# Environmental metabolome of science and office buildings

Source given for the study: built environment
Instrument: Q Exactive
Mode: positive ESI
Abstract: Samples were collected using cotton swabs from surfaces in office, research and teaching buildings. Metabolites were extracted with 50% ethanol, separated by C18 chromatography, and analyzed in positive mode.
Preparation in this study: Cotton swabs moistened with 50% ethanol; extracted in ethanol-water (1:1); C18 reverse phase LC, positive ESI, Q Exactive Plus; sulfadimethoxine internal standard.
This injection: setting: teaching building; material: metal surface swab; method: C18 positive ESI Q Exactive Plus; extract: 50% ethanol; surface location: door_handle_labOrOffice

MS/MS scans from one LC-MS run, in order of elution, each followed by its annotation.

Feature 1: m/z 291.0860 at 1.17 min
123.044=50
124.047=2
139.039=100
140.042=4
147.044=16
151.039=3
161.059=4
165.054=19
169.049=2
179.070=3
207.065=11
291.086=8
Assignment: C15H14O6, seen as [M+H]+. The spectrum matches epicatechin, Oc1cc(O)c2c(c1)OC(c1ccc(O)c(O)c1)C(O)C2 (MSI level 2). The spectrum does not separate it from 3`,4,4`,5,7-Pentahydroxyflavan (Oc1cc(O)c2c(c1)OC(c1ccc(O)c(O)c1)CC2O). Compound class: Phenylpropanoids and polyketides > Flavonoids.
Peak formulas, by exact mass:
291.086 C15H15O6+ precursor
207.065 C11H11O4+ (loss of C4H4O2)
179.070 C10H11O3+
169.049 C8H9O4+
165.054 C9H9O3+
161.059 C10H9O2+
151.039 C8H7O3+
147.044 C9H7O2+
139.039 C7H7O3+
123.044 C7H7O2+

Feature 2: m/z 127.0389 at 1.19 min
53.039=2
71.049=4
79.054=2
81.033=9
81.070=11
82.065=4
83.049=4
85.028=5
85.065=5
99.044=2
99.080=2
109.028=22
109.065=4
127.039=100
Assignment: Composition C6H7O3+; not identified further. Confidence 1.00.
Peak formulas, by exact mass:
127.039 C6H7O3+ precursor
109.028 C6H5O2+ (loss of H2O)
99.044 C5H7O2+ (loss of CO)
85.028 C4H5O2+ (loss of C2H2O)
83.049 C5H7O+ (loss of CO2)
81.033 C5H5O+ (loss of CH2O2)
71.049 C4H7O+ (loss of C2O2)
53.039 C4H5+ (loss of C2H2O3)

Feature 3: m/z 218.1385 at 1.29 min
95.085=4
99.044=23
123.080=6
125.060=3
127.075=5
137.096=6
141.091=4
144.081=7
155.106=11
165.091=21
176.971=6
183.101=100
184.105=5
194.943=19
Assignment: Composition C10H20NO4+; not identified further. Confidence 1.00.
Peak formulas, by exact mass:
183.101 C10H15O3+ (loss of H2O + NH3)
165.091 C10H13O2+ (loss of 2 H2O + NH3)
155.106 C9H15O2+ (loss of CH5NO2)
141.091 C8H13O2+ (loss of C2H7NO2)
137.096 C9H13O+ (loss of CH7NO3)
127.075 C7H11O2+ (loss of C3H9NO2)
123.080 C8H11O+ (loss of C2H9NO3)
99.044 C5H7O2+

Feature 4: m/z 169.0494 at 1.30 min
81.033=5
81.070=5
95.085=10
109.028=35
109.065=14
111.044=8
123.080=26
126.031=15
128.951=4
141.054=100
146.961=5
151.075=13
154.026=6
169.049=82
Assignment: Likely formula C8H8O4 ([M+H]+, ion C8H9O4+). Confidence 0.98.
Structure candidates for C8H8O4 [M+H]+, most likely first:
2,6-Dimethoxyquinone, COC1=CC(=O)C=C(OC)C1=O, p=0.18
2,5-Dimethoxy-1,4-benzoquinone, COC1=CC(=O)C(OC)=CC1=O, p=0.14
4,5-dimethoxycyclohexa-3,5-diene-1,2-dione, COC1=CC(=O)C(=O)C=C1OC, p=0.05
3,5-dimethoxycyclohexa-3,5-diene-1,2-dione, COC1=CC(=O)C(=O)C(OC)=C1, p=0.04
not listed, p=0.59
Peak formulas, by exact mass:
169.049 C8H9O4+ precursor
141.054 C7H9O3+ (loss of CO)
126.031 C6H6O3+•
111.044 C6H7O2+ (loss of C2H2O2)
109.028 C6H5O2+ (loss of C2H4O2)
81.070 C6H9+ (loss of C2O4)
81.033 C5H5O+ (loss of C3H4O3)

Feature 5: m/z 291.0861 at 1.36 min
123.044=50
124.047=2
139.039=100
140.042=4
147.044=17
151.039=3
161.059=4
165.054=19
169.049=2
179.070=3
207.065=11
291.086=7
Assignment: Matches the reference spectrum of epicatechin. Formula C15H14O6, ion [M+H]+, structure Oc1cc(O)c2c(c1)OC(c1ccc(O)c(O)c1)C(O)C2. Could also be 3`,4,4`,5,7-Pentahydroxyflavan (Oc1cc(O)c2c(c1)OC(c1ccc(O)c(O)c1)CC2O). Compound class: Flavonoids.
Peak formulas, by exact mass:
291.086 C15H15O6+ precursor
207.065 C11H11O4+ (loss of C4H4O2)
179.070 C10H11O3+
169.049 C8H9O4+
165.054 C9H9O3+
161.059 C10H9O2+
151.039 C8H7O3+
147.044 C9H7O2+
139.039 C7H7O3+
123.044 C7H7O2+

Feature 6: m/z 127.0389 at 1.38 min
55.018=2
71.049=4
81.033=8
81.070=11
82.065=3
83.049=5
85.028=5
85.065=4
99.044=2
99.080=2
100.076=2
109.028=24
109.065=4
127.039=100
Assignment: Composition C6H7O3+; not identified further. Confidence 1.00.
Peak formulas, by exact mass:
127.039 C6H7O3+ precursor
109.028 C6H5O2+ (loss of H2O)
99.044 C5H7O2+ (loss of CO)
85.028 C4H5O2+ (loss of C2H2O)
83.049 C5H7O+ (loss of CO2)
81.033 C5H5O+ (loss of CH2O2)
71.049 C4H7O+ (loss of C2O2)
55.018 C3H3O+ (loss of C3H4O2)

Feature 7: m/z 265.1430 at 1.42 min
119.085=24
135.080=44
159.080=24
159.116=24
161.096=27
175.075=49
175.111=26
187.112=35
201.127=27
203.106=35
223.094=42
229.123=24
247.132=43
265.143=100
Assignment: The ion is best explained as C15H21O4+.
Peak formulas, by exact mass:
265.143 C15H21O4+ precursor
247.132 C15H19O3+ (loss of H2O)
229.123 C15H17O2+ (loss of 2 H2O)
203.106 C13H15O2+ (loss of C2H6O2)
201.127 C14H17O+ (loss of CH2O2 + H2O)
187.112 C13H15O+ (loss of C2H6O3)
175.111 C12H15O+ (loss of C3H6O3)
175.075 C11H11O2+ (loss of C4H10O2)
161.096 C11H13O+
159.116 C12H15+
159.080 C11H11O+
135.080 C9H11O+
119.085 C9H11+

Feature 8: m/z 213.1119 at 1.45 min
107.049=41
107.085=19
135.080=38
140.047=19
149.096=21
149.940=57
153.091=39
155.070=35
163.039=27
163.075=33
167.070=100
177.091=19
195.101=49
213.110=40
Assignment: Likely formula C11H16O4 ([M+H]+, ion C11H17O4+). Confidence 0.97.
Peak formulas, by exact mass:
213.110 C11H17O4+ precursor
195.101 C11H15O3+ (loss of H2O)
177.091 C11H13O2+ (loss of 2 H2O)
167.070 C9H11O3+ (loss of C2H6O)
163.075 C10H11O2+ (loss of CH6O2)
155.070 C8H11O3+ (loss of C3H6O)
153.091 C9H13O2+ (loss of C2H4O2)
149.096 C10H13O+ (loss of CH2O2 + H2O)
140.047 C7H8O3+•
135.080 C9H11O+ (loss of C2H6O3)
107.085 C8H11+
107.049 C7H7O+

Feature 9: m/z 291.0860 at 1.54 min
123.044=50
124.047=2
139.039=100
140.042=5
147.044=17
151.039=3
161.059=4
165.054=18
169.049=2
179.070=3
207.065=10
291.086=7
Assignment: Level 2: epicatechin | C15H14O6 | [M+H]+ | Oc1cc(O)c2c(c1)OC(c1ccc(O)c(O)c1)C(O)C2 The isomer 3`,4,4`,5,7-Pentahydroxyflavan (Oc1cc(O)c2c(c1)OC(c1ccc(O)c(O)c1)CC2O) fits about as well. Class: Phenylpropanoids and polyketides / Flavonoids.
Peak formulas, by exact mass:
291.086 C15H15O6+ precursor
207.065 C11H11O4+ (loss of C4H4O2)
179.070 C10H11O3+
169.049 C8H9O4+
165.054 C9H9O3+
161.059 C10H9O2+
151.039 C8H7O3+
147.044 C9H7O2+
139.039 C7H7O3+
123.044 C7H7O2+

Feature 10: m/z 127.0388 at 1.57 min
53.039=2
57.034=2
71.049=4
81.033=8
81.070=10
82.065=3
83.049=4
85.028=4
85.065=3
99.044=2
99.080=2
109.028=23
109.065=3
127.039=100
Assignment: Composition C6H7O3+; not identified further. Confidence 1.00.
Peak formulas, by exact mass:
127.039 C6H7O3+ precursor
109.028 C6H5O2+ (loss of H2O)
99.044 C5H7O2+ (loss of CO)
85.028 C4H5O2+ (loss of C2H2O)
83.049 C5H7O+ (loss of CO2)
81.033 C5H5O+ (loss of CH2O2)
71.049 C4H7O+ (loss of C2O2)
57.034 C3H5O+ (loss of C3H2O2)
53.039 C4H5+ (loss of C2H2O3)

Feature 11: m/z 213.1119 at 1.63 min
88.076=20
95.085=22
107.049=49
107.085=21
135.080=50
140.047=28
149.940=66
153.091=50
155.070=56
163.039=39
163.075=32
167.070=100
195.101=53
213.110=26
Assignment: Likely formula C11H16O4 ([M+H]+, ion C11H17O4+). Confidence 0.97.
Peak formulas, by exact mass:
213.110 C11H17O4+ precursor
195.101 C11H15O3+ (loss of H2O)
167.070 C9H11O3+ (loss of C2H6O)
163.075 C10H11O2+ (loss of CH6O2)
155.070 C8H11O3+ (loss of C3H6O)
153.091 C9H13O2+ (loss of C2H4O2)
140.047 C7H8O3+•
135.080 C9H11O+ (loss of C2H6O3)
107.085 C8H11+
107.049 C7H7O+
95.085 C7H11+

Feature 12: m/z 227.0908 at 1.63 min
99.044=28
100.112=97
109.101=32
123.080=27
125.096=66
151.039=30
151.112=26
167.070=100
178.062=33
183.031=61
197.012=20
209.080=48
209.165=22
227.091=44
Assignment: Likely formula C11H14O5 ([M+H]+, ion C11H15O5+). Confidence 0.93.
Peak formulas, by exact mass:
227.091 C11H15O5+ precursor
209.080 C11H13O4+ (loss of H2O)
178.062 C10H10O3+•
167.070 C9H11O3+ (loss of C2H4O2)
151.039 C8H7O3+ (loss of C3H8O2)
125.096 C8H13O+
123.080 C8H11O+
109.101 C8H13+
99.044 C5H7O2+

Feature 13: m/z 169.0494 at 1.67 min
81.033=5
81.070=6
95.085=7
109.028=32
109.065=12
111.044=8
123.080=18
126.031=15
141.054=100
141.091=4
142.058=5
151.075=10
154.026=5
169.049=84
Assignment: Likely formula C8H8O4 ([M+H]+, ion C8H9O4+). Confidence 0.98.
Structure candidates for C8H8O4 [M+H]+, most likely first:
2,6-Dimethoxyquinone, COC1=CC(=O)C=C(OC)C1=O, p=0.18
2,5-Dimethoxy-1,4-benzoquinone, COC1=CC(=O)C(OC)=CC1=O, p=0.14
4,5-dimethoxycyclohexa-3,5-diene-1,2-dione, COC1=CC(=O)C(=O)C=C1OC, p=0.05
3,5-dimethoxycyclohexa-3,5-diene-1,2-dione, COC1=CC(=O)C(=O)C(OC)=C1, p=0.04
not listed, p=0.59
Peak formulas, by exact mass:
169.049 C8H9O4+ precursor
141.054 C7H9O3+ (loss of CO)
126.031 C6H6O3+•
111.044 C6H7O2+ (loss of C2H2O2)
109.028 C6H5O2+ (loss of C2H4O2)
81.070 C6H9+ (loss of C2O4)
81.033 C5H5O+ (loss of C3H4O3)

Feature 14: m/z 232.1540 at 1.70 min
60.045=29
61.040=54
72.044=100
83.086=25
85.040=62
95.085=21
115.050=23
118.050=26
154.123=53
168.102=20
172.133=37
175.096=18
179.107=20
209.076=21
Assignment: Composition C11H22NO4+; not identified further. Confidence 0.96.
Peak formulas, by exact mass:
179.107 C11H15O2+ (loss of 2 H2O + NH3)
175.096 C8H15O4+ (loss of C3H7N)
172.133 C9H18NO2+ (loss of C2H4O2)
168.102 C9H14NO2+ (loss of C2H8O2)
154.123 C9H16NO+ (loss of C2H6O3)
118.050 C4H8NO3+
95.085 C7H11+
83.086 C6H11+
72.044 C3H6NO+
60.045 C2H6NO+

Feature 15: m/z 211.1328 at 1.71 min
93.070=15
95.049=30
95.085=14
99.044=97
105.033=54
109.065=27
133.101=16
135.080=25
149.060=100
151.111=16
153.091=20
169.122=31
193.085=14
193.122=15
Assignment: Composition C12H19O3+; not identified further. Confidence 1.00.
Peak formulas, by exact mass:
193.122 C12H17O2+ (loss of H2O)
169.122 C10H17O2+ (loss of C2H2O)
153.091 C9H13O2+ (loss of C3H6O)
151.111 C10H15O+ (loss of C2H4O2)
149.060 C9H9O2+ (loss of C3H10O)
135.080 C9H11O+ (loss of C3H8O2)
133.101 C10H13+ (loss of C2H6O3)
109.065 C7H9O+
105.033 C7H5O+
99.044 C5H7O2+
95.085 C7H11+
95.049 C6H7O+
93.070 C7H9+

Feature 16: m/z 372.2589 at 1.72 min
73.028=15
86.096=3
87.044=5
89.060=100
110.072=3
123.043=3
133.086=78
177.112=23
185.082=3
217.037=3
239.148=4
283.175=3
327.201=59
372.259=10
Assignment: Likely formula C16H34O8 ([M+NH4]+, ion C16H38NO8+). Likely class: Organooxygen compounds. Confidence 0.94.
Structure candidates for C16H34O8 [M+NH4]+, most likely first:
CCOCCOCCOCCOCCOCCOCCOCCO, p=0.20
not listed, p=0.80
Peak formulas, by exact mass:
372.259 C16H38NO8+ precursor
327.201 C14H31O8+ (loss of C2H7N)
177.112 C8H17O4+
133.086 C6H13O3+
89.060 C4H9O2+
87.044 C4H7O2+
73.028 C3H5O2+

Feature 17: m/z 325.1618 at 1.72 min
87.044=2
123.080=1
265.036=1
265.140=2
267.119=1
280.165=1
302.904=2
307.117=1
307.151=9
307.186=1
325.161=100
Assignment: Likely formula C15H26O6 ([M+Na]+, ion C15H26NaO6+). Confidence 0.94.
Peak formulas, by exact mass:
325.161 C15H26NaO6+ precursor
307.151 C15H24NaO5+ (loss of H2O)
267.119 C12H20NaO5+ (loss of C3H6O)
265.140 C13H22NaO4+ (loss of C2H4O2)
123.080 C8H11O+
87.044 C4H7O2+

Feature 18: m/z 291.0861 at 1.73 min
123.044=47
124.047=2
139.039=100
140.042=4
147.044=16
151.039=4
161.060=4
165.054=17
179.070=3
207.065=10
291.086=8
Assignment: Neutral formula C15H14O6 ([M+H]+); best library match epicatechin, SMILES Oc1cc(O)c2c(c1)OC(c1ccc(O)c(O)c1)C(O)C2. The isomer 3`,4,4`,5,7-Pentahydroxyflavan (Oc1cc(O)c2c(c1)OC(c1ccc(O)c(O)c1)CC2O) fits about as well.
Peak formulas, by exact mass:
291.086 C15H15O6+ precursor
207.065 C11H11O4+ (loss of C4H4O2)
179.070 C10H11O3+
165.054 C9H9O3+
161.060 C10H9O2+
151.039 C8H7O3+
147.044 C9H7O2+
139.039 C7H7O3+
123.044 C7H7O2+

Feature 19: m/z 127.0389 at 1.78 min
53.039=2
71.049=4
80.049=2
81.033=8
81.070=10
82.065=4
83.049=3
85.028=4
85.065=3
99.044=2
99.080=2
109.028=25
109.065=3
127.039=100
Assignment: Composition C6H7O3+; not identified further. Confidence 1.00.
Peak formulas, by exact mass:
127.039 C6H7O3+ precursor
109.028 C6H5O2+ (loss of H2O)
99.044 C5H7O2+ (loss of CO)
85.028 C4H5O2+ (loss of C2H2O)
83.049 C5H7O+ (loss of CO2)
81.033 C5H5O+ (loss of CH2O2)
71.049 C4H7O+ (loss of C2O2)
53.039 C4H5+ (loss of C2H2O3)

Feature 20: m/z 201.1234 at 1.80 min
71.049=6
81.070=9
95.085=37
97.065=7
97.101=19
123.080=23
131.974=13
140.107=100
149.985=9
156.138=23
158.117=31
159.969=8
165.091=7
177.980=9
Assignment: Composition C9H17N2O3+; not identified further. Confidence 1.00.
Peak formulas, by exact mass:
158.117 C8H16NO2+ (loss of HNCO)
140.107 C8H14NO+ (loss of CH3NO2)
123.080 C8H11O+ (loss of CH6N2O2)
97.101 C7H13+
97.065 C6H9O+
95.085 C7H11+
81.070 C6H9+
71.049 C4H7O+

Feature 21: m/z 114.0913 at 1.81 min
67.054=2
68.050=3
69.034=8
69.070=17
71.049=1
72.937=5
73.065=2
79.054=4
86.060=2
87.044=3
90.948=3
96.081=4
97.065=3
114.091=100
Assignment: Composition C6H12NO+; not identified further. Confidence 1.00.
Peak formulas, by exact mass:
114.091 C6H12NO+ precursor
97.065 C6H9O+ (loss of NH3)
96.081 C6H10N+ (loss of H2O)
86.060 C4H8NO+ (loss of C2H4)
79.054 C6H7+ (loss of H2O + NH3)
73.065 C4H9O+ (loss of C2H3N)
71.049 C4H7O+ (loss of C2H5N)
69.070 C5H9+ (loss of CH3NO)
69.034 C4H5O+ (loss of C2H7N)
68.050 C4H6N+ (loss of C2H6O)
67.054 C5H7+ (loss of CH5NO)

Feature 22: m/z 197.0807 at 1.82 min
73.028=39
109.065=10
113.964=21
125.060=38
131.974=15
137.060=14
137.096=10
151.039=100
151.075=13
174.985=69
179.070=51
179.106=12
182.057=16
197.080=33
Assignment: Likely formula C10H12O4 ([M+H]+, ion C10H13O4+). Likely class: Organooxygen compounds. Confidence 0.99.
Structure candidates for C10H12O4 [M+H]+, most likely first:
beta-Hydroxypropiovanillone, COc1cc(C(=O)CCO)ccc1O, p=0.20
not listed, p=0.80
Peak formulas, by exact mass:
197.080 C10H13O4+ precursor
182.057 C9H10O4+•
179.070 C10H11O3+ (loss of H2O)
151.075 C9H11O2+ (loss of CH2O2)
151.039 C8H7O3+ (loss of C2H6O)
137.060 C8H9O2+ (loss of C2H4O2)
125.060 C7H9O2+ (loss of C3H4O2)
109.065 C7H9O+ (loss of C3H4O3)
73.028 C3H5O2+

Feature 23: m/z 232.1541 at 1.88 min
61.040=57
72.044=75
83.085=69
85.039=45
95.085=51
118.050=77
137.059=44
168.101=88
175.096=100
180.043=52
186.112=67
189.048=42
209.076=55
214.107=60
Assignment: Composition C11H22NO4+; not identified further. Confidence 0.99.
Peak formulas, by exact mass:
186.112 C9H16NO3+ (loss of C2H6O)
175.096 C8H15O4+ (loss of C3H7N)
168.101 C9H14NO2+ (loss of C2H8O2)
137.059 C8H9O2+ (loss of C3H13NO2)
118.050 C4H8NO3+
95.085 C7H11+
83.085 C6H11+
72.044 C3H6NO+

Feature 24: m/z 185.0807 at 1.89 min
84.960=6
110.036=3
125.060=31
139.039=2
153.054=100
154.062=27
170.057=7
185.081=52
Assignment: Neutral formula C9H12O4 ([M+H]+); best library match 3,4,5-Trimethoxyphenol, SMILES COc1cc(O)cc(OC)c1OC.
Peak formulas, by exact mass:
185.081 C9H13O4+ precursor
154.062 C8H10O3+•
153.054 C8H9O3+ (loss of CH4O)
139.039 C7H7O3+ (loss of C2H6O)
125.060 C7H9O2+ (loss of C2H4O2)

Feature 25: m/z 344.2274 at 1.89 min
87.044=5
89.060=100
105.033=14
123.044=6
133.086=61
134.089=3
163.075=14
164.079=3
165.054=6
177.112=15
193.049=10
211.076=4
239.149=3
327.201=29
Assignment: [M+NH4]+ of C14H30O8: heptaethylene glycol, OCCOCCOCCOCCOCCOCCOCCO. Likely class: Organooxygen compounds. Confidence 0.93.
Structure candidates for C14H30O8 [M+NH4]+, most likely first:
heptaethylene glycol, OCCOCCOCCOCCOCCOCCOCCO, p=0.93
not listed, p=0.07
Peak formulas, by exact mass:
327.201 C14H31O8+ (loss of NH3)
177.112 C8H17O4+ (piece *CCOCCOCCOCCO)
165.054 C9H9O3+
163.075 C10H11O2+
133.086 C6H13O3+ (piece *CCOCCOCCO)
123.044 C7H7O2+
105.033 C7H5O+
89.060 C4H9O2+ (piece *CCOCCO)
87.044 C4H7O2+

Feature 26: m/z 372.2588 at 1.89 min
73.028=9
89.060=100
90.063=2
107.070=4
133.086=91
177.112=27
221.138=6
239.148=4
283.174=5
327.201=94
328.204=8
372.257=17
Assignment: Likely formula C16H34O8 ([M+NH4]+, ion C16H38NO8+). Likely class: Organooxygen compounds. Confidence 0.94.
Structure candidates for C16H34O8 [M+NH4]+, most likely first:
CCOCCOCCOCCOCCOCCOCCOCCO, p=0.20
not listed, p=0.80
Peak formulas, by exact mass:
372.257 C16H38NO8+ precursor
327.201 C14H31O8+ (loss of C2H7N)
283.174 C12H27O7+ (loss of C4H11NO)
177.112 C8H17O4+
133.086 C6H13O3+
107.070 C4H11O3+
89.060 C4H9O2+
73.028 C3H5O2+

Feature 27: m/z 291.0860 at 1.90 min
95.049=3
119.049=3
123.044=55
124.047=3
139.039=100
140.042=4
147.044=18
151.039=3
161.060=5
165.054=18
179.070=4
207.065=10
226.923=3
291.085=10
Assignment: [M+H]+, C15H14O6, Oc1cc(O)c2c(c1)OC(c1ccc(O)c(O)c1)C(O)C2, epicatechin [level 2] Ambiguous: 3`,4,4`,5,7-Pentahydroxyflavan (Oc1cc(O)c2c(c1)OC(c1ccc(O)c(O)c1)CC2O) fits too. Class: Phenylpropanoids and polyketides / Flavonoids.
Peak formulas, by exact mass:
291.085 C15H15O6+ precursor
207.065 C11H11O4+ (loss of C4H4O2)
179.070 C10H11O3+
165.054 C9H9O3+
161.060 C10H9O2+
151.039 C8H7O3+
147.044 C9H7O2+
139.039 C7H7O3+
123.044 C7H7O2+
119.049 C8H7O+
95.049 C6H7O+

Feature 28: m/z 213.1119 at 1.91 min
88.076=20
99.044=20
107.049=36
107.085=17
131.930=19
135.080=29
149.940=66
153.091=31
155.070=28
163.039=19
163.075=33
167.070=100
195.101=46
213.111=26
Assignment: Likely formula C11H16O4 ([M+H]+, ion C11H17O4+). Confidence 0.97.
Peak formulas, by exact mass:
213.111 C11H17O4+ precursor
195.101 C11H15O3+ (loss of H2O)
167.070 C9H11O3+ (loss of C2H6O)
163.075 C10H11O2+ (loss of CH6O2)
155.070 C8H11O3+ (loss of C3H6O)
153.091 C9H13O2+ (loss of C2H4O2)
135.080 C9H11O+ (loss of C2H6O3)
107.085 C8H11+
107.049 C7H7O+
99.044 C5H7O2+

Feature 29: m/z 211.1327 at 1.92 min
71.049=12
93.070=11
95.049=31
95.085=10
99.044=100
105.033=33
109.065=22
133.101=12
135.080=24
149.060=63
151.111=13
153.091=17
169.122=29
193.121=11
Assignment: Composition C12H19O3+; not identified further. Confidence 1.00.
Peak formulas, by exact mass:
193.121 C12H17O2+ (loss of H2O)
169.122 C10H17O2+ (loss of C2H2O)
153.091 C9H13O2+ (loss of C3H6O)
151.111 C10H15O+ (loss of C2H4O2)
149.060 C9H9O2+ (loss of C3H10O)
135.080 C9H11O+ (loss of C3H8O2)
133.101 C10H13+ (loss of C2H6O3)
109.065 C7H9O+
105.033 C7H5O+
99.044 C5H7O2+
95.085 C7H11+
95.049 C6H7O+
93.070 C7H9+
71.049 C4H7O+

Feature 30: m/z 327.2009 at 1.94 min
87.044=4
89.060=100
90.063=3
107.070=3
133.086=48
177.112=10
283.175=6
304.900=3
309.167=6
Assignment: Composition C14H31O8+; not identified further. Confidence 1.00.
Peak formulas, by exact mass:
283.175 C12H27O7+ (loss of C2H4O)
177.112 C8H17O4+
133.086 C6H13O3+
89.060 C4H9O2+

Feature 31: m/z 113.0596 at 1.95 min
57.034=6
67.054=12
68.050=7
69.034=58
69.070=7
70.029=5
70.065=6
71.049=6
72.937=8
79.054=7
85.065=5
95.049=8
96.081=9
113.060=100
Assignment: Composition C6H9O2+; not identified further. May be an in-source fragment. Confidence 1.00.
Peak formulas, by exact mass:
113.060 C6H9O2+ precursor
95.049 C6H7O+ (loss of H2O)
85.065 C5H9O+ (loss of CO)
71.049 C4H7O+ (loss of C2H2O)
69.070 C5H9+ (loss of CO2)
69.034 C4H5O+ (loss of C2H4O)
67.054 C5H7+ (loss of CH2O2)
57.034 C3H5O+ (loss of C3H4O)

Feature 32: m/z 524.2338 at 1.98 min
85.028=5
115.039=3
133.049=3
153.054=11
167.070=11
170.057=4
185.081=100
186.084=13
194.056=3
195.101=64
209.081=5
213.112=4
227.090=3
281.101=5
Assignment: Likely formula C22H34O13 ([M+NH4]+, ion C22H38NO13+). Confidence 0.97.
Peak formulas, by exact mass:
281.101 C14H17O6+
209.081 C11H13O4+
195.101 C11H15O3+
185.081 C9H13O4+
167.070 C9H11O3+
153.054 C8H9O3+
85.028 C4H5O2+

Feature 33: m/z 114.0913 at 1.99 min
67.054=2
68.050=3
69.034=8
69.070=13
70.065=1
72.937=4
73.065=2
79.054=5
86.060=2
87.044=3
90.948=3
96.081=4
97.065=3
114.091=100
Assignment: Composition C6H12NO+; not identified further. Confidence 1.00.
Peak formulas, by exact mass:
114.091 C6H12NO+ precursor
97.065 C6H9O+ (loss of NH3)
96.081 C6H10N+ (loss of H2O)
86.060 C4H8NO+ (loss of C2H4)
79.054 C6H7+ (loss of H2O + NH3)
73.065 C4H9O+ (loss of C2H3N)
70.065 C4H8N+ (loss of C2H4O)
69.070 C5H9+ (loss of CH3NO)
69.034 C4H5O+ (loss of C2H7N)
68.050 C4H6N+ (loss of C2H6O)
67.054 C5H7+ (loss of CH5NO)
